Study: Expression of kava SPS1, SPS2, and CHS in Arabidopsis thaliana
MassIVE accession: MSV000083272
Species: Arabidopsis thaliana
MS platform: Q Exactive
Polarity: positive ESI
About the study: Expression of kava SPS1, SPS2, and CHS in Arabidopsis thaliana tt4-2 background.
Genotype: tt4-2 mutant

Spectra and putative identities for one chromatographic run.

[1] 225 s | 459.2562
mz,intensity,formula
72.081,50,C4H10N+
86.096,19,C5H12N+
87.055,22,C3H7N2O+
184.072,28,C7H10N3O3+
195.040,10,C8H7N2O4+
201.098,15,C7H13N4O3+
212.067,38,C8H10N3O4+
213.160,13,C11H21N2O2+
229.093,100,C8H13N4O4+
247.130,11,
266.113,12,C12H16N3O4+ (loss of C7H19N3O3)
283.140,11,C12H19N4O4+ (loss of C7H16N2O3)
311.134,10,
328.160,17,
Assignment: C19H35N6O7+; most likely C19H34N6O7 as [M+H]+. No structure assigned. Estimated probability 0.99.
Candidates for C19H34N6O7 [M+H]+, with the chance of each: CC(C)CC(NC(=O)C(NC(=O)C(CC(N)=O)NC(=O)C(N)CC(N)=O)C(C)C)C(=O)O (in silico) 12% | CCC(C)C(NC(=O)C(NC(=O)C(CC(N)=O)NC(=O)C(N)CC(N)=O)C(C)C)C(=O)O (in silico) 4% | something else 84%

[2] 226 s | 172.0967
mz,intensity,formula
68.050,3,
70.065,9,C4H8N+ (loss of C4H6O3)
72.081,4,C4H10N+ (loss of C4H4O3)
98.096,4,C6H12N+ (loss of C2H2O3)
107.950,5,
108.081,3,
112.076,19,C6H10NO+ (loss of C2H4O2)
125.961,6,
126.091,100,C7H12NO+ (loss of CH2O2)
130.086,4,
130.966,21,
140.071,4,
148.977,44,
172.097,75,C8H14NO3+ precursor
Assignment: Composition C8H14NO3+; not identified further. Estimated probability 1.00.

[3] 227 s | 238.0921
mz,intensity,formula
55.018,21,C3H3O+ (loss of C5H13NO6)
73.029,100,C3H5O2+ (loss of C5H11NO5)
87.044,98,C4H7O2+ (loss of C4H9NO5)
105.055,48,C4H9O3+ (loss of C4H7NO4)
157.013,3,
161.045,17,C6H9O5+ (loss of C2H7NO2)
171.029,5,C7H7O5+ (loss of CH9NO2)
189.039,4,
207.050,10,C7H11O7+ (loss of CH5N)
221.067,5,C8H13O7+ (loss of NH3)
Assignment: Composition C8H16NO7+; not identified further. Estimated probability 1.00.

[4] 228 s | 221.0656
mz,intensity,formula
55.018,23,C3H3O+ (loss of C5H10O6)
73.028,79,C3H5O2+ (loss of C5H8O5)
87.044,100,C4H7O2+ (loss of C4H6O5)
105.055,28,C4H9O3+ (loss of C4H4O4)
161.045,3,
Assignment: C8H13O7+; most likely C8H12O7 as [M+H]+. No structure assigned. Estimated probability 0.97.

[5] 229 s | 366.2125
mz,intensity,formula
69.070,39,C5H9+
71.049,16,C4H7O+
85.029,19,C4H5O2+
97.065,100,C6H9O+
107.086,8,C8H11+
109.101,15,C8H13+
121.101,18,C9H13+
123.117,25,C9H15+
127.039,9,C6H7O3+
133.101,7,C10H13+
139.112,7,C9H15O+
145.049,11,C6H9O4+
151.112,17,C10H15O+
169.122,7,C10H17O2+ (loss of C6H15NO6)
Assignment: C16H32NO8+; most likely C16H28O8 as [M+NH4]+. No structure assigned. Estimated probability 0.98.

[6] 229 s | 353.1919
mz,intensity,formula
86.096,14,C5H12N+
128.107,100,C7H14NO+
132.102,22,C6H14NO2+
156.102,31,C8H14NO2+ (loss of C6H15NO6)
174.113,47,C8H16NO3+ (loss of C6H13NO5)
175.039,2,
207.065,6,C11H11O4+ (loss of C3H18N2O4)
Assignment: C14H29N2O8+; most likely C14H25NO8 as [M+NH4]+. No structure assigned. Estimated probability 0.99.

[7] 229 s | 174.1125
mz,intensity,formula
69.070,2,
86.096,100,C5H12N+ (loss of C3H4O3)
128.107,91,C7H14NO+ (loss of CH2O2)
132.102,34,C6H14NO2+ (loss of C2H2O)
Assignment: Composition C8H16NO3+; not identified further. Class: Carboxylic acids and derivatives. Estimated probability 1.00.

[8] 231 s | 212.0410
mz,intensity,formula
61.011,6,C2H5S+ (loss of C4H9NO3S)
73.011,4,
84.044,7,C4H6NO+ (loss of C2H8O2S2)
87.026,16,C4H7S+ (loss of C2H7NO3S)
89.006,3,
102.037,5,C4H8NS+ (loss of C2H6O3S)
104.053,28,C4H10NS+ (loss of C2H4O3S)
105.037,100,C4H9OS+ (loss of C2H5NO2S)
118.033,3,
120.012,5,C3H6NO2S+ (loss of C3H8OS)
132.048,5,C5H10NOS+ (loss of CH4O2S)
148.043,37,C5H10NO2S+ (loss of CH4OS)
180.015,24,C5H10NO2S2+ (loss of CH4O)
212.041,19,C6H14NO3S2+ precursor
Assignment: C6H14NO3S2+; most likely C6H13NO3S2 as [M+H]+. No structure assigned. Estimated probability 0.92.

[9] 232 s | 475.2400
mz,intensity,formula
72.081,20,C4H10N+
86.096,100,C5H12N+
102.055,5,C4H8NO2+
118.086,6,C5H12NO2+
181.061,5,C8H9N2O3+
199.071,11,C8H11N2O4+
201.123,6,C9H17N2O3+
216.098,9,C8H14N3O4+
217.081,9,C8H13N2O5+
217.101,5,C17H13+
227.066,21,C9H11N2O5+
231.170,11,C11H23N2O3+
244.093,10,C9H14N3O5+
245.076,32,
Assignment: C20H35N4O9+; most likely C20H34N4O9 as [M+H]+. No structure assigned. Estimated probability 0.97.

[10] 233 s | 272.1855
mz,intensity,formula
58.065,78,C3H8N+
72.081,2,
81.070,3,
84.081,10,C5H10N+ (loss of C9H16O4)
86.097,5,C5H12N+ (loss of C9H14O4)
112.949,2,
115.040,4,C5H7O3+ (loss of C9H19NO)
123.117,27,C9H15+ (loss of C5H11NO4)
140.143,14,C9H18N+ (loss of C5H8O4)
151.039,14,
187.771,2,
202.106,2,
242.881,3,
272.186,100,C14H26NO4+ precursor
Assignment: C14H26NO4+; most likely C14H25NO4 as [M+H]+. No structure assigned. Estimated probability 0.96.
Candidates for C14H25NO4 [M+H]+, with the chance of each: COC(=O)CCC(=O)OC1CC(C)(C)NC(C)(C)C1 25% | CC1(C)CC(OC(=O)CCCC(=O)O)CC(C)(C)N1 23% | CC(CC(=O)OC1CC(C)(C)NC(C)(C)C1)C(=O)O 4% | something else 48%

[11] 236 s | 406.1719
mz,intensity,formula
85.029,5,C4H5O2+
130.050,5,
156.084,8,
156.102,6,C8H14NO2+
157.068,7,
162.022,16,
167.070,100,C9H11O3+
174.095,9,
177.055,15,C10H9O3+
179.049,7,C13H7O+
209.081,69,C11H13O4+ (loss of C6H15NO6)
216.069,5,
227.091,36,C11H15O5+ (loss of C6H13NO5)
259.111,46,
Assignment: C17H28NO10+; most likely C17H24O10 as [M+NH4]+. No structure assigned. Class: Organooxygen compounds. Estimated probability 0.93.
Candidates for C17H24O10 [M+NH4]+, with the chance of each: COc1cc(CCC(=O)O)cc(OC)c1OC1OC(CO)C(O)C(O)C1O (in silico) 16% | COc1cc(CCC(=O)OC2OC(CO)C(O)C(O)C2O)cc(OC)c1O (in silico) 3% | something else 81%

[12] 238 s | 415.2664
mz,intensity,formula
70.065,5,C4H8N+
86.096,74,C5H12N+
130.086,14,C6H12NO2+
147.113,4,C6H15N2O2+
156.113,21,C7H14N3O+
172.108,49,C7H14N3O2+
188.071,5,C11H10NO2+
189.135,4,C7H17N4O2+
227.139,6,C11H19N2O3+ (loss of C7H16N4O2)
228.135,4,C10H18N3O3+ (loss of C8H17N3O2)
285.192,38,C13H25N4O3+ (loss of C5H10N2O2)
302.219,3,C13H28N5O3+ (loss of C5H7NO2)
397.255,4,C18H33N6O4+ (loss of H2O)
415.266,100,C18H35N6O5+ precursor
Assignment: C18H35N6O5+; most likely C18H34N6O5 as [M+H]+. No structure assigned. Estimated probability 0.96.

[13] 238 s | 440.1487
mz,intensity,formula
146.027,13,C5H8NO2S+
235.108,20,C12H15N2O3+
243.120,11,C16H19S+ (loss of C3H7N3O7)
259.108,16,C14H15N2O3+ (loss of C5H11NO4S)
283.108,15,C16H15N2O3+ (loss of C3H11NO4S)
285.123,45,C16H17N2O3+ (loss of C3H9NO4S)
301.118,100,C16H17N2O4+ (loss of C3H9NO3S)
317.137,70,C16H19N3O4+•
318.128,12,C16H20N3O2S+ (loss of C3H6O5)
319.129,17,C16H19N2O5+ (loss of C3H7NO2S)
362.117,25,C17H20N3O4S+ (loss of C2H6O3)
404.128,44,C19H22N3O5S+ (loss of 2 H2O)
405.111,16,C19H21N2O6S+ (loss of H2O + NH3)
422.139,45,C19H24N3O6S+ (loss of H2O)
Assignment: C19H26N3O7S+; most likely C19H25N3O7S as [M+H]+. No structure assigned. Estimated probability 0.81.

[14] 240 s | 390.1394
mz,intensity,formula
85.028,2,
161.023,10,C9H5O3+
193.050,100,C10H9O4+ (loss of C6H15NO6)
211.060,11,C10H11O5+ (loss of C6H13NO5)
Assignment: C16H24NO10+; most likely C16H20O10 as [M+NH4]+. No structure assigned. Estimated probability 1.00.

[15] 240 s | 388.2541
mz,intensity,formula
87.044,4,
89.060,100,C4H9O2+ (*CCOCCO)
133.086,66,C6H13O3+ (*CCOCCOCCO)
177.112,14,C8H17O4+ (*CCOCCOCCOCCO)
207.065,4,
208.069,7,
209.044,6,
Assignment: Best structure, with high confidence: Octaethylene glycol, OCCOCCOCCOCCOCCOCCOCCOCCO (C16H34O9, [M+NH4]+). Estimated probability 0.91.
Candidates for C16H34O9 [M+NH4]+, with the chance of each: Octaethylene glycol, OCCOCCOCCOCCOCCOCCOCCOCCO 91% | something else 9%

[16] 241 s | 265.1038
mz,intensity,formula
88.076,100,C4H10NO+ (loss of C6H11NOS2)
114.037,39,C5H8NS+ (loss of C5H13NO2S)
130.032,16,C5H8NOS+ (loss of C5H13NOS)
178.036,45,C6H12NOS2+ (loss of C4H9NO)
201.106,30,C9H17N2OS+ (loss of CH4OS)
Assignment: C10H21N2O2S2+; most likely C10H20N2O2S2 as [M+H]+. No structure assigned. Class: Oxazinanes. Estimated probability 0.99.
Candidates for C10H20N2O2S2 [M+H]+, with the chance of each: N-(4-methylsulfinylbutyl)morpholine-4-carbothioamide, CS(=O)CCCCNC(=S)N1CCOCC1 19% | something else 81%

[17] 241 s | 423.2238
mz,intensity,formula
72.081,100,C4H10N+
86.096,7,C5H12N+
120.081,27,C8H10N+
143.118,27,C7H15N2O+
146.027,19,
159.113,15,C7H15N2O2+
171.113,27,C8H15N2O2+
182.081,22,C9H12NO3+
187.108,15,C8H15N2O3+
189.124,18,C8H17N2O3+
207.113,22,C11H15N2O2+
217.097,20,C12H13N2O2+
235.108,14,C12H15N2O3+ (loss of C8H16N2O3)
253.118,10,C12H17N2O4+ (loss of C8H14N2O2)
Assignment: C20H31N4O6+; most likely C20H30N4O6 as [M+H]+. No structure assigned. Class: Polypeptides. Estimated probability 0.93.

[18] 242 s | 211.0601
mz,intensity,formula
95.085,3,
105.033,9,C7H5O+ (loss of C3H6O4)
109.101,4,
133.028,33,C8H5O2+ (loss of C2H6O3)
133.102,3,
137.061,3,
149.060,18,C9H9O2+ (loss of CH2O3)
151.039,4,C8H7O3+ (loss of C2H4O2)
158.962,3,
161.023,78,C9H5O3+ (loss of CH6O2)
167.070,8,C9H11O3+ (loss of CO2)
169.061,3,
193.050,100,C10H9O4+ (loss of H2O)
197.056,4,
Assignment: C10H11O5+; most likely C10H10O5 as [M+H]+. No structure assigned. Estimated probability 1.00.
Candidates for C10H10O5 [M+H]+, with the chance of each: Hydroxyferulic acid, COc1cc(C=CC(=O)O)cc(O)c1O 48% | 2,4-dihydroxy-5-methoxy-cinnamic acid, COc1cc(C=CC(=O)O)c(O)cc1O 5% | COC1=C(O)C=CC(C=CC(=O)O)C1=O (in silico) 3% | something else 44%

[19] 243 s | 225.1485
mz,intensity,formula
81.070,6,C6H9+ (loss of C7H12O3)
85.028,85,C4H5O2+ (loss of C9H16O)
95.086,2,
109.101,11,C8H13+ (loss of C5H8O3)
121.101,6,C9H13+ (loss of C4H8O3)
123.117,100,C9H15+ (loss of C4H6O3)
125.060,6,C7H9O2+ (loss of C6H12O)
147.117,5,C11H15+ (loss of C2H6O3)
149.096,10,C10H13O+ (loss of C3H8O2)
151.076,2,
189.127,6,C13H17O+ (loss of 2 H2O)
207.065,2,
207.138,19,C13H19O2+ (loss of H2O)
225.149,3,C13H21O3+ precursor
Assignment: Composition C13H21O3+; not identified further. Estimated probability 1.00.

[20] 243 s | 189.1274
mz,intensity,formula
105.070,4,C8H9+ (loss of C5H8O)
119.086,6,C9H11+ (loss of C4H6O)
131.086,1,
133.065,3,C9H9O+ (loss of C4H8)
133.101,1,
145.101,18,C11H13+ (loss of C2H4O)
147.081,3,C10H11O+ (loss of C3H6)
147.117,20,C11H15+ (loss of C2H2O)
156.093,12,C12H12+•
159.117,9,C12H15+ (loss of CH2O)
171.066,1,
171.117,39,C13H15+ (loss of H2O)
174.104,3,
189.127,100,C13H17O+ precursor
Assignment: Composition C13H17O+; not identified further. Estimated probability 1.00.

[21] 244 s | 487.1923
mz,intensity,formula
85.028,7,C4H5O2+
118.065,4,
127.039,3,
130.065,100,C9H8N+
145.050,2,
172.076,5,C11H10NO+
184.076,3,
198.092,2,
214.086,3,
226.086,5,C14H12NO2+
244.097,84,C14H14NO3+
262.107,96,C14H16NO4+
290.102,2,
308.113,51,C15H18NO6+ (loss of C6H13NO5)
Assignment: Composition C21H31N2O11+; not identified further. Estimated probability 1.00.

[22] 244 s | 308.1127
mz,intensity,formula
118.065,6,C8H8N+ (loss of C7H10O6)
130.065,100,C9H8N+ (loss of C6H10O6)
158.060,6,C10H8NO+ (loss of C5H10O5)
160.076,3,
172.076,7,C11H10NO+ (loss of C4H8O5)
184.076,3,
196.075,2,
198.091,4,
214.086,4,
226.086,5,C14H12NO2+ (loss of CH6O4)
244.097,55,C14H14NO3+ (loss of CH2O2 + H2O)
262.108,17,C14H16NO4+ (loss of CH2O2)
308.109,7,
Assignment: Composition C15H18NO6+; not identified further. Estimated probability 1.00.

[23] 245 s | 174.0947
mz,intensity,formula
61.011,1,
65.006,8,CH5OS+ (loss of C7H11N)
67.054,3,C5H7+ (loss of C3H9NOS)
68.050,1,
69.070,6,C5H9+ (loss of C3H7NOS)
81.070,4,C6H9+ (loss of C2H7NOS)
83.086,4,C6H11+ (loss of C2H5NOS)
91.054,1,
93.070,10,C7H9+ (loss of CH7NOS)
109.065,1,
110.096,45,C7H12N+ (loss of CH4OS)
174.095,100,C8H16NOS+ precursor
Assignment: Composition C8H16NOS+; not identified further. Estimated probability 1.00.

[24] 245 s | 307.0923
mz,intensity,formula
84.044,3,
127.112,7,
130.065,43,C9H8N+ (loss of C5H7NO6)
146.060,6,C9H8NO+ (loss of C5H7NO5)
157.076,100,C10H9N2+ (loss of C4H6O6)
158.060,86,C10H8NO+ (loss of C4H7NO5)
171.014,3,
175.087,76,C10H11N2O+ (loss of C4H4O5)
185.042,18,
201.066,11,C11H9N2O2+ (loss of C3H6O4)
203.082,9,C11H11N2O2+ (loss of C3H4O4)
221.093,9,C11H13N2O3+ (loss of C3H2O3)
243.077,29,C13H11N2O3+ (loss of CH2O2 + H2O)
261.087,45,C13H13N2O4+ (loss of CH2O2)
Assignment: C14H15N2O6+; most likely C14H14N2O6 as [M+H]+. No structure assigned. Estimated probability 0.98.

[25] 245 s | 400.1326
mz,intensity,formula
130.065,4,C9H8N+
150.055,6,C8H8NO2+
152.071,31,C8H10NO2+
176.094,6,
219.076,6,C11H11N2O3+ (loss of C9H11NOS)
227.085,24,
237.087,10,C11H13N2O4+ (loss of C9H9NS)
271.075,100,
Assignment: C20H22N3O4S+ fits the precursor and fragments; [M+H]+ of C20H21N3O4S. Structure not assigned.

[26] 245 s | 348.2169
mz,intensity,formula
95.086,28,C7H11+
97.065,74,C6H9O+
113.096,48,C7H13O+
114.055,20,C5H8NO2+
116.071,14,C5H10NO2+
128.071,14,C6H10NO2+
136.062,12,
147.117,15,C11H15+
155.107,100,C9H15O2+ (loss of C11H15NO2)
159.117,25,C12H15+ (loss of C8H15NO4)
168.102,14,C9H14NO2+ (loss of C11H16O2)
175.112,27,C12H15O+ (loss of C8H15NO3)
215.143,21,C15H19O+ (loss of C5H11NO3)
348.217,49,C20H30NO4+ precursor
Assignment: Composition C20H30NO4+; not identified further. Estimated probability 1.00.

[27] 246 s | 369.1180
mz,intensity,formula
69.034,9,C4H5O+
71.049,6,C4H7O+
81.034,14,C5H5O+
85.028,14,C4H5O2+
97.029,100,C5H5O2+
99.044,9,C5H7O2+
109.029,16,C6H5O2+
127.039,48,C6H7O3+
145.050,3,
147.044,3,
175.039,22,C10H7O3+ (loss of C7H14O6)
207.065,62,C11H11O4+ (loss of C6H10O5)
Assignment: Composition C17H21O9+; not identified further. Estimated probability 1.00.

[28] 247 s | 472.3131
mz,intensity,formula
60.045,5,C2H6NO+
72.081,13,C4H10N+
84.044,3,
86.096,62,C5H12N+
118.086,7,C5H12NO2+
130.050,15,C5H8NO3+
131.118,3,
147.076,100,C5H11N2O3+
185.165,59,C10H21N2O+
213.160,61,C11H21N2O2+
243.134,14,C11H19N2O4+
260.160,56,C11H22N3O4+
Assignment: C22H42N5O6+; most likely C22H41N5O6 as [M+H]+. No structure assigned. Estimated probability 0.99.

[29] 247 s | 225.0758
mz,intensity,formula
91.054,3,C7H7+ benzyl/tropylium
119.049,14,C8H7O+ (loss of C3H6O4)
147.044,23,C9H7O2+ coumaroyl acylium
175.039,88,C10H7O3+ (loss of CH6O2)
192.042,12,C10H8O4+•
207.065,100,C11H11O4+ (loss of H2O)
Assignment: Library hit: Sinapic acid; C11H12O5; [M+H]+; COc1cc(C=CC(=O)O)cc(OC)c1O. Regioisomers cannot be ruled out by MS2.

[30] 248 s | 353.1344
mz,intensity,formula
129.066,7,C5H9N2O2+
130.065,18,C9H8N+
147.043,3,
175.039,31,C10H7O3+ (loss of C6H14N2O4)
191.082,6,C10H11N2O2+ (loss of C6H10O5)
207.065,100,C11H11O4+ (loss of C5H10N2O3)
Assignment: C16H21N2O7+; most likely C16H20N2O7 as [M+H]+. No structure assigned. Estimated probability 0.98.
Candidates for C16H20N2O7 [M+H]+, with the chance of each: COc1cc(C=CC(=O)NC(CCC(N)=O)C(=O)O)cc(OC)c1O (in silico) 22% | something else 78%

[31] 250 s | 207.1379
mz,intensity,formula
85.065,14,C5H9O+ (loss of C8H10O)
91.054,13,C7H7+ (loss of C6H12O2)
95.086,100,C7H11+ (loss of C6H8O2)
107.086,10,C8H11+ (loss of C5H8O2)
119.049,42,C8H7O+ (loss of C5H12O)
123.081,61,C8H11O+ (loss of C5H8O)
147.044,45,
149.096,26,C10H13O+ (loss of C3H6O)
161.132,15,C12H17+ (loss of CH2O2)
165.127,13,C11H17O+ (loss of C2H2O)
175.039,98,
189.127,17,C13H17O+ (loss of H2O)
192.041,16,
207.138,19,C13H19O2+ precursor
Assignment: Composition C13H19O2+; not identified further. Estimated probability 0.92.

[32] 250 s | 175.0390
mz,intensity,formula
60.056,5,
69.070,4,
70.065,6,
74.931,6,
87.044,11,
91.054,72,C7H7+ (loss of C3O3)
116.071,4,
119.049,100,C8H7O+ (loss of C2O2)
133.929,24,
133.968,6,
147.044,62,C9H7O2+ (loss of CO)
151.938,58,
157.040,6,
175.039,39,C10H7O3+ precursor
Assignment: Composition C10H7O3+; not identified further. May be an in-source fragment. Estimated probability 0.97.

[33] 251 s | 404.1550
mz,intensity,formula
85.028,2,
95.086,3,
123.081,2,
135.117,2,
149.096,3,
175.039,11,C10H7O3+
189.127,3,
207.065,100,C11H11O4+ (loss of C6H15NO6)
207.138,9,C13H19O2+ (loss of C4H7NO8)
225.076,10,C11H13O5+ (loss of C6H13NO5)
Assignment: C17H26NO10+; most likely C17H22O10 as [M+NH4]+. No structure assigned. Estimated probability 0.97.
Candidates for C17H22O10 [M+NH4]+, with the chance of each: Sinapic acid O-glucoside, COc1cc(C=CC(=O)O)cc(OC)c1OC1OC(CO)C(O)C(O)C1O 44% | Sinapoylhexoside, COc1cc(C=CC(=O)OC2OC(CO)C(O)C(O)C2O)cc(OC)c1O 40% | something else 16%
